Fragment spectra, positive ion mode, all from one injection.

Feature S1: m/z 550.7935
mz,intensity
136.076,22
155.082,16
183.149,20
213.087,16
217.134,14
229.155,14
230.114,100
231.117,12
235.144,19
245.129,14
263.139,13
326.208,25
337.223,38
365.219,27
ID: Unknown. RT 196 s.

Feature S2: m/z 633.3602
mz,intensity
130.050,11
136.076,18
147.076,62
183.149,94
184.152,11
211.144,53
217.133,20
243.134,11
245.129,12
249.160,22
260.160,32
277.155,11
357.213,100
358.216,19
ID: Ion C31H49N6O8+, likely [M+H]+ of C31H48N6O8; structure open. Class: Polypeptides. RT 168 s.
Annotated peaks: 130.050 C5H8NO3+; 136.076 C8H10NO+; 147.076 C5H11N2O3+; 183.149 C10H19N2O+; 211.144 C11H19N2O2+; 217.133 C13H17N2O+; 243.134 C11H19N2O4+; 245.129 C14H17N2O2+; 249.160 C14H21N2O2+; 260.160 C11H22N3O4+; 277.155 C15H21N2O3+; 357.213 C16H29N4O5+

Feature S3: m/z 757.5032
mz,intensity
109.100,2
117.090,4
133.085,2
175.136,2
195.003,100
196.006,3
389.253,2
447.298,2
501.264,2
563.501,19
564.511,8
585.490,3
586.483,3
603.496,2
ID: Ion C39H75NaO10P+, likely [M+Na]+ of C39H75O10P; structure open. Class: Glycerophospholipids. RT 419 s.
Annotated peaks: 117.090 C6H13O2+; 195.003 C3H9NaO6P+; 563.501 C34H68NaO4+

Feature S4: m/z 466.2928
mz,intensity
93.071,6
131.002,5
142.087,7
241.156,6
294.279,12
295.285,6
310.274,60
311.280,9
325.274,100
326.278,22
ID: Lipid: LPE 17:1 (C22H44NO7P, [M+H]+). Double-bond position and branching are not determined. RT 298 s.
Annotated peaks: 93.071 C7H9+; 142.087 C7H12NO2+; 294.279 C19H36NO+; 310.274 C19H36NO2+; 325.274 C20H37O3+

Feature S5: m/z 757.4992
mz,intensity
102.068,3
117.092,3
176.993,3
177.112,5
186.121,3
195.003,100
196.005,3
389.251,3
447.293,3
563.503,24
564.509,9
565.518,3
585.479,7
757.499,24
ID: Ion C39H75NaO10P+, likely [M+Na]+ of C39H75O10P; structure open. Class: Glycerophospholipids. RT 447 s.
Annotated peaks: 195.003 C3H9NaO6P+; 757.499 precursor

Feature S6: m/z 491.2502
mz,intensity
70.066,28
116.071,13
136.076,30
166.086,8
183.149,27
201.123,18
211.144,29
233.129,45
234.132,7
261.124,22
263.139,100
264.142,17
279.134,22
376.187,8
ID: Ion C24H35N4O7+, likely [M+H]+ of C24H34N4O7; structure open. RT 169 s.
Annotated peaks: 70.066 C4H8N+; 116.071 C5H10NO2+; 136.076 C8H10NO+; 166.086 C9H12NO2+; 183.149 C10H19N2O+; 201.123 C9H17N2O3+; 211.144 C11H19N2O2+; 233.129 C13H17N2O2+; 261.124 C14H17N2O3+; 263.139 C14H19N2O3+; 279.134 C14H19N2O4+; 376.187 C19H26N3O5+
Structure candidates for C24H34N4O7 [M+H]+, most likely first: CC(C)C(NC(=O)C(N)CCC(=O)O)C(=O)N1CCCC1C(=O)NC(Cc1ccccc1)C(=O)O (in silico) (10%); CCC(C)C(NC(=O)C(N)CC(=O)O)C(=O)N1CCCC1C(=O)NC(Cc1ccccc1)C(=O)O (7%); not listed (83%)

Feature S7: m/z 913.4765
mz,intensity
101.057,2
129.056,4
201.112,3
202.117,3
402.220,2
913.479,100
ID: Unassigned. RT 298 s.

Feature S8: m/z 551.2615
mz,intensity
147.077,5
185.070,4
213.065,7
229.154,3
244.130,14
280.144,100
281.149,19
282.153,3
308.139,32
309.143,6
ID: Ion C28H35N6O6+, likely [M+H]+ of C28H34N6O6; structure open. Class: Carboxylic acids and derivatives. RT 246 s.
Annotated peaks: 147.077 C5H11N2O3+; 244.130 C10H18N3O4+; 280.144 C17H18N3O+; 308.139 C18H18N3O2+

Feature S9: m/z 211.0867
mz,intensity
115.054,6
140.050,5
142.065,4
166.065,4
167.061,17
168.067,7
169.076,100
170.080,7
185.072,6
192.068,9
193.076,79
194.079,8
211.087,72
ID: C13H10N2O, seen as [M+H]+. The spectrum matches 1-acetyl beta carboline, CC(=O)c1nccc2c1[nH]c1ccccc12 (MSI level 2). Class: Alkaloids and derivatives > Harmala alkaloids. RT 245 s.
Annotated peaks: 166.065 C12H8N+; 167.061 C11H7N2+; 169.076 C11H9N2+; 185.072 C11H9N2O+; 193.076 C13H9N2+; 211.087 precursor

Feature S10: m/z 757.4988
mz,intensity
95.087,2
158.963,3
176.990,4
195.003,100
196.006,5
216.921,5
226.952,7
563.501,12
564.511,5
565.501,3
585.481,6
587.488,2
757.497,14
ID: Ion C39H75NaO10P+, likely [M+Na]+ of C39H75O10P; structure open. RT 551 s.
Annotated peaks: 195.003 C3H9NaO6P+; 563.501 C34H68NaO4+; 757.497 precursor

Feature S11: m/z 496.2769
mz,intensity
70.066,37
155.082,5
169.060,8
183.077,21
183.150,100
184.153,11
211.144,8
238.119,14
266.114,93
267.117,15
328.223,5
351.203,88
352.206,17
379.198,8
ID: Ion C23H38N5O7+, likely [M+H]+ of C23H37N5O7; structure open. RT 178 s.
Annotated peaks: 155.082 C7H11N2O2+; 169.060 C7H9N2O3+; 183.077 C8H11N2O3+; 183.150 C10H19N2O+; 211.144 C11H19N2O2+; 238.119 C11H16N3O3+; 266.114 C12H16N3O4+; 328.223 C16H30N3O4+; 351.203 C17H27N4O4+; 379.198 C18H27N4O5+
Structure candidates for C23H37N5O7 [M+H]+, most likely first: CCC(C)C(NC(=O)C1CCCN1C(=O)CNC(=O)C1CCC(=O)N1)C(=O)NC(C(=O)O)C(C)C (in silico) (15%); CC(C)CC(NC(=O)C1CCCN1C(=O)CNC(=O)C1CCC(=O)N1)C(=O)NC(C(=O)O)C(C)C (in silico) (4%); not listed (81%)

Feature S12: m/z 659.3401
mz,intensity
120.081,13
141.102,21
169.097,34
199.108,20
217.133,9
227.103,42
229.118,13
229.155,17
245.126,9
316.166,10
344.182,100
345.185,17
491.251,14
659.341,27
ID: Ion C32H47N6O9+, likely [M+H]+ of C32H46N6O9; structure open. Class: Carboxylic acids and derivatives. RT 185 s.
Annotated peaks: 120.081 C8H10N+; 141.102 C7H13N2O+; 169.097 C8H13N2O2+; 199.108 C9H15N2O3+; 217.133 C13H17N2O+; 227.103 C10H15N2O4+; 229.118 C10H17N2O4+; 229.155 C11H21N2O3+; 316.166 C17H22N3O3+; 344.182 C15H26N3O6+; 491.251 C24H35N4O7+; 659.341 precursor
Structure candidates for C32H46N6O9 [M+H]+, most likely first: CC(N)C(=O)N1CCCC1C(=O)NC(Cc1ccccc1)C(=O)N1CCCC1C(=O)NC(CCC(=O)O)C(=O)NC(C(=O)O)C(C)C (in silico) (23%); not listed (77%)

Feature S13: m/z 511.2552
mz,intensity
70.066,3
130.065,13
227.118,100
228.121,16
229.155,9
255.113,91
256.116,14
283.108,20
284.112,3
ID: Ion C27H35N4O6+, likely [M+H]+ of C27H34N4O6; structure open. RT 220 s.
Annotated peaks: 130.065 C9H8N+; 227.118 C14H15N2O+; 229.155 C11H21N2O3+; 255.113 C15H15N2O2+; 283.108 C16H15N2O3+

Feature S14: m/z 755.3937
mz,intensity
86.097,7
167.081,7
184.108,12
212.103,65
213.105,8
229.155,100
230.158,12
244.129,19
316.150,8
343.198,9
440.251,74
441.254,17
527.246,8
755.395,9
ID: Ion C33H55N8O12+, likely [M+H]+ of C33H54N8O12; structure open. RT 177 s.
Annotated peaks: 86.097 C5H12N+; 167.081 C8H11N2O2+; 184.108 C8H14N3O2+; 212.103 C9H14N3O3+; 229.155 C11H21N2O3+; 244.129 C10H18N3O4+; 316.150 C13H22N3O6+; 527.246 C22H35N6O9+; 755.395 precursor

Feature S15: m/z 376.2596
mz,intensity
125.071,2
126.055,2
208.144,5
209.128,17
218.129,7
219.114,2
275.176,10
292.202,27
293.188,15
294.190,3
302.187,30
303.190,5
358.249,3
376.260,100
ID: Ion formula C21H34N3O3+; adduct and structure open. Class: Benzene and substituted derivatives. RT 269 s.
Annotated peaks: 125.071 C6H9N2O+; 126.055 C6H8NO2+; 208.144 C11H18N3O+; 209.128 C11H17N2O2+; 218.129 C12H16N3O+; 219.114 C12H15N2O2+; 275.176 C16H23N2O2+; 292.202 C16H26N3O2+; 293.188 C16H25N2O3+; 302.187 C17H24N3O2+; 358.249 C21H32N3O2+; 376.260 precursor

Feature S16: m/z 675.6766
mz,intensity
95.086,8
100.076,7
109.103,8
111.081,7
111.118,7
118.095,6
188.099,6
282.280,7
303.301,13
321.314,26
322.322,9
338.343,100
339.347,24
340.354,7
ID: Ion formula C44H87N2O2+; adduct and structure open. Class: Fatty Acyls. RT 413 s.
Annotated peaks: 95.086 C7H11+; 100.076 C5H10NO+; 111.081 C7H11O+; 111.118 C8H15+; 282.280 C18H36NO+; 303.301 C17H39N2O2+; 321.314 C22H41O+; 338.343 C22H44NO+

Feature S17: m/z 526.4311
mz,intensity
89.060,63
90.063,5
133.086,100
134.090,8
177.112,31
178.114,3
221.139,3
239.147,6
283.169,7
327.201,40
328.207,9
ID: Ion C27H60NO8+, likely [M+NH4]+ of C27H56O8; structure open. Class: Organooxygen compounds. RT 350 s.
Annotated peaks: 327.201 C14H31O8+
Structure candidates for C27H56O8 [M+NH4]+, most likely first: CCCCCCCCCCCCCOCCOCCOCCOCCOCCOCCOCCO (19%); CCCCCCCCCCCC(C)OCCOCCOCCOCCOCCOCCOCCO (in silico) (10%); not listed (71%)

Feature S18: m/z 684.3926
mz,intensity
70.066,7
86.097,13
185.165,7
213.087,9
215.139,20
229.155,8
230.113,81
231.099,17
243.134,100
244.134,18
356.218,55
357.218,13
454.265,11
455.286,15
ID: Ion C31H54N7O10+, likely [M+H]+ of C31H53N7O10; structure open. Class: Carboxylic acids and derivatives. RT 176 s.
Annotated peaks: 70.066 C4H8N+; 86.097 C5H12N+; 185.165 C10H21N2O+; 213.087 C9H13N2O4+; 215.139 C10H19N2O3+; 229.155 C11H21N2O3+; 230.113 C9H16N3O4+; 243.134 C11H19N2O4+; 244.134 C15H18NO2+; 356.218 C17H30N3O5+; 357.218 C21H29N2O3+

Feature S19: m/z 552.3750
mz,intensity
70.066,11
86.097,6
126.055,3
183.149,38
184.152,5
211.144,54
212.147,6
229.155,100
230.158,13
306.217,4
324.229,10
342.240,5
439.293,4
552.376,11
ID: Ion C28H50N5O6+, likely [M+H]+ of C28H49N5O6; structure open. Class: Carboxylic acids and derivatives. RT 207 s.
Annotated peaks: 70.066 C4H8N+; 86.097 C5H12N+; 183.149 C10H19N2O+; 211.144 C11H19N2O2+; 229.155 C11H21N2O3+; 324.229 C17H30N3O3+; 342.240 C17H32N3O4+; 552.376 precursor
Structure candidates for C28H49N5O6 [M+H]+, most likely first: CC(C)CC(N)C(=O)N1CCCC1C(=O)NC(CC(C)C)C(=O)N1CCCC1C(=O)NC(CC(C)C)C(=O)O (33%); CCC(C)C(N)C(=O)N1CCCC1C(=O)NC(C(=O)N1CCCC1C(=O)NC(C(=O)O)C(C)CC)C(C)CC (in silico) (10%); not listed (57%)

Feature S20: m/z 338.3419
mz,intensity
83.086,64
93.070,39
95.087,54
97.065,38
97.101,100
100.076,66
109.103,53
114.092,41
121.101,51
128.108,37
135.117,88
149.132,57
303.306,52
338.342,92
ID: Ion formula C22H44NO+; adduct and structure open. Class: Fatty Acyls. RT 411 s.
Annotated peaks: 83.086 C6H11+; 93.070 C7H9+; 95.087 C7H11+; 97.065 C6H9O+; 97.101 C7H13+; 100.076 C5H10NO+; 114.092 C6H12NO+; 121.101 C9H13+; 128.108 C7H14NO+; 135.117 C10H15+; 149.132 C11H17+; 303.306 C22H39+; 338.342 precursor

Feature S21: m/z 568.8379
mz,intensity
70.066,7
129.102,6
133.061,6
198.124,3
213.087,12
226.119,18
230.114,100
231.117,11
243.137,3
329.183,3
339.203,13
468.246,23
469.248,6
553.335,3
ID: No confident match or formula. RT 177 s.

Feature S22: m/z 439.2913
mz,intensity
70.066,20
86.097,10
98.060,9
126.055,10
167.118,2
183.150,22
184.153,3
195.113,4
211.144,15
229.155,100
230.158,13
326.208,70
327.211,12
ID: Ion C22H39N4O5+, likely [M+H]+ of C22H38N4O5; structure open. Class: Polypeptides. RT 176 s.
Annotated peaks: 70.066 C4H8N+; 86.097 C5H12N+; 98.060 C5H8NO+; 126.055 C6H8NO2+; 183.150 C10H19N2O+; 195.113 C10H15N2O2+; 211.144 C11H19N2O2+; 229.155 C11H21N2O3+; 326.208 C16H28N3O4+
Structure candidates for C22H38N4O5 [M+H]+, most likely first: CC(C)CC(N)C(=O)N1CCCC1C(=O)N1CCCC1C(=O)NC(CC(C)C)C(=O)O (13%); CCC(C)C(N)C(=O)N1CCCC1C(=O)N1CCCC1C(=O)NC(CC(C)C)C(=O)O (in silico) (6%); CCC(C)C(N)C(=O)N1CCCC1C(=O)N1CCCC1C(=O)NC(C(=O)O)C(C)CC (in silico) (5%); CCC(C)C(NC(=O)C1CCCN1C(=O)C1CCCN1C(=O)C(N)CC(C)C)C(=O)O (in silico) (4%); not listed (72%)

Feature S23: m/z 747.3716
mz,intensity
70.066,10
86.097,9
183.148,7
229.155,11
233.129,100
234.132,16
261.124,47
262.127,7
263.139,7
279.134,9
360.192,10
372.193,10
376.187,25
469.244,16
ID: Ion C39H51N6O9+, likely [M+H]+ of C39H50N6O9; structure open. Class: Polypeptides. RT 215 s.
Annotated peaks: 70.066 C4H8N+; 86.097 C5H12N+; 229.155 C11H21N2O3+; 233.129 C13H17N2O2+; 261.124 C14H17N2O3+; 263.139 C14H19N2O3+; 279.134 C14H19N2O4+; 360.192 C19H26N3O4+; 372.193 C20H26N3O4+; 376.187 C19H26N3O5+

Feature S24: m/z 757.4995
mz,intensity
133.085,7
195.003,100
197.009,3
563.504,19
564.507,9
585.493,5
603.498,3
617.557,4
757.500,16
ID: Ion C39H75NaO10P+, likely [M+Na]+ of C39H75O10P; structure open. Class: Glycerophospholipids. RT 395 s.
Annotated peaks: 195.003 C3H9NaO6P+; 757.500 precursor

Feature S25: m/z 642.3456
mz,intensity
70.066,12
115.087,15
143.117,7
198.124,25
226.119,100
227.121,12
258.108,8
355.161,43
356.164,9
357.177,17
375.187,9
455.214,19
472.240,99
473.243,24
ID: Ion C28H48N7O10+, likely [M+H]+ of C28H47N7O10; structure open. Class: Polypeptides. RT 165 s.
Annotated peaks: 115.087 C5H11N2O+; 198.124 C9H16N3O2+; 226.119 C10H16N3O3+; 258.108 C10H16N3O5+; 455.214 C20H31N4O8+; 472.240 C20H34N5O8+
Structure candidates for C28H47N7O10 [M+H]+, most likely first: CCC(C)C(NC(=O)CN)C(=O)N1CCCC1C(=O)NC(CCC(N)=O)C(=O)NC(CCC(=O)O)C(=O)NC(C(=O)O)C(C)C (in silico) (10%); not listed (90%)

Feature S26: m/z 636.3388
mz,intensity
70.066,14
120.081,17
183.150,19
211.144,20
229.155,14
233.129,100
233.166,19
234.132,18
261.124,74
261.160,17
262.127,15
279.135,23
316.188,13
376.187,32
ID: Ion C34H46N5O7+, likely [M+H]+ of C34H45N5O7; structure open. RT 190 s.
Annotated peaks: 70.066 C4H8N+; 120.081 C8H10N+; 183.150 C10H19N2O+; 211.144 C11H19N2O2+; 229.155 C11H21N2O3+; 233.129 C13H17N2O2+; 233.166 C14H21N2O+; 261.124 C14H17N2O3+; 261.160 C15H21N2O2+; 279.135 C14H19N2O4+; 316.188 C14H26N3O5+; 376.187 C19H26N3O5+
Structure candidates for C34H45N5O7 [M+H]+, most likely first: CCC(C)C(NC(=O)C(N)Cc1ccccc1)C(=O)N1CCCC1C(=O)NC(Cc1ccc(O)cc1)C(=O)N1CCCC1C(=O)O (in silico) (7%); CC(C)CC(NC(=O)C(N)Cc1ccccc1)C(=O)N1CCCC1C(=O)NC(Cc1ccc(O)cc1)C(=O)N1CCCC1C(=O)O (in silico) (5%); not listed (88%)

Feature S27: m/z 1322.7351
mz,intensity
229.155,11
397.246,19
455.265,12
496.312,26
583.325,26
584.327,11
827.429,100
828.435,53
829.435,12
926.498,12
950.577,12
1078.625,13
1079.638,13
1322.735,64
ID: Not annotated. RT 208 s.

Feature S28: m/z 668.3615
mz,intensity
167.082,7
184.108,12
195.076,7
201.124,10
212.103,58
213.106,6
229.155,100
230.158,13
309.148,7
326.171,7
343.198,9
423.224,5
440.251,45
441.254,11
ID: Ion C30H50N7O10+, likely [M+H]+ of C30H49N7O10; structure open. Class: Peptidomimetics. RT 177 s.
Annotated peaks: 167.082 C8H11N2O2+; 184.108 C8H14N3O2+; 195.076 C9H11N2O3+; 201.124 C9H17N2O3+; 212.103 C9H14N3O3+; 229.155 C11H21N2O3+; 326.171 C15H24N3O5+

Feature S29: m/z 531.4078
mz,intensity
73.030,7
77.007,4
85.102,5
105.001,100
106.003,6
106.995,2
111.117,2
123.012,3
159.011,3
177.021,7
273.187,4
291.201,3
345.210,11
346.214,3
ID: Ion C30H59O5S+, likely [M+H]+ of C30H58O5S; structure open. Class: Carboxylic acids and derivatives. RT 451 s.
Annotated peaks: 85.102 C6H13+; 105.001 C3H5O2S+; 177.021 C6H9O4S+; 345.210 C18H33O4S+
Structure candidates for C30H58O5S [M+H]+, most likely first: Didodecyl 3,3'-sulphinylbispropionate, CCCCCCCCCCCCOC(=O)CC[S+]([O-])CCC(=O)OCCCCCCCCCCCC (44%); CCCCCCCCCCCCOC(=O)CCSCCC(=O)OCCCCCCC(O)CCCCC (4%); CCCCCCCCCCCCOC(=O)CCSCC(O)C(=O)OCCCCCCCCCCCC (3%); CCCCCCCCCCCCOC(=O)CCSCCC(=O)OCCCCCCCCCCCCO (in silico) (3%); not listed (46%)

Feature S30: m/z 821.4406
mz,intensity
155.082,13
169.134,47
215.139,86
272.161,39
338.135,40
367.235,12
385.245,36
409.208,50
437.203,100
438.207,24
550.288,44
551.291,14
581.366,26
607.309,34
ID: Ion C38H61N8O12+, likely [M+H]+ of C38H60N8O12; structure open. Class: Polypeptides. RT 192 s.
Annotated peaks: 155.082 C7H11N2O2+; 169.134 C9H17N2O+; 215.139 C10H19N2O3+; 272.161 C12H22N3O4+; 338.135 C15H20N3O6+; 607.309 C28H43N6O9+
Structure candidates for C38H60N8O12 [M+H]+, most likely first: CC(C)CC(NC(=O)C(NC(=O)C1CCCN1C(=O)C(CCC(=O)O)NC(=O)C1CCC(=O)N1)C(C)C)C(=O)NCC(=O)N1CCCC1C(=O)NC(C(=O)O)C(C)C (in silico) (20%); not listed (80%)

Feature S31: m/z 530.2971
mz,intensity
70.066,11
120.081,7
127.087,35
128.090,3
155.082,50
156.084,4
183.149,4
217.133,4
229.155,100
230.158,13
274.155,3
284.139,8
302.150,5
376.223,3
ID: Ion C27H40N5O6+, likely [M+H]+ of C27H39N5O6; structure open. Class: Polypeptides. RT 192 s.
Annotated peaks: 70.066 C4H8N+; 120.081 C8H10N+; 127.087 C6H11N2O+; 155.082 C7H11N2O2+; 229.155 C11H21N2O3+; 284.139 C16H18N3O2+; 302.150 C16H20N3O3+
Structure candidates for C27H39N5O6 [M+H]+, most likely first: CCC(C)C(NC(=O)C1CCCN1C(=O)C(Cc1ccccc1)NC(=O)C1CCCN1C(=O)CN)C(=O)O (49%); CC(C)CC(NC(=O)C1CCCN1C(=O)C(Cc1ccccc1)NC(=O)C1CCCN1C(=O)CN)C(=O)O (21%); not listed (30%)

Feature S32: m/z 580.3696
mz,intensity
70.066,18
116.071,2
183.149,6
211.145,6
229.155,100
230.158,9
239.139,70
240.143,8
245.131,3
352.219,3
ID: Unassigned. RT 232 s.

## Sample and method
Organism or sample type: Escherichia coli
Instrument: impact HD
Genotype: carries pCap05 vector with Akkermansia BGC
Extract: methanol-water (4:1)
Strain: BL21
Dataset: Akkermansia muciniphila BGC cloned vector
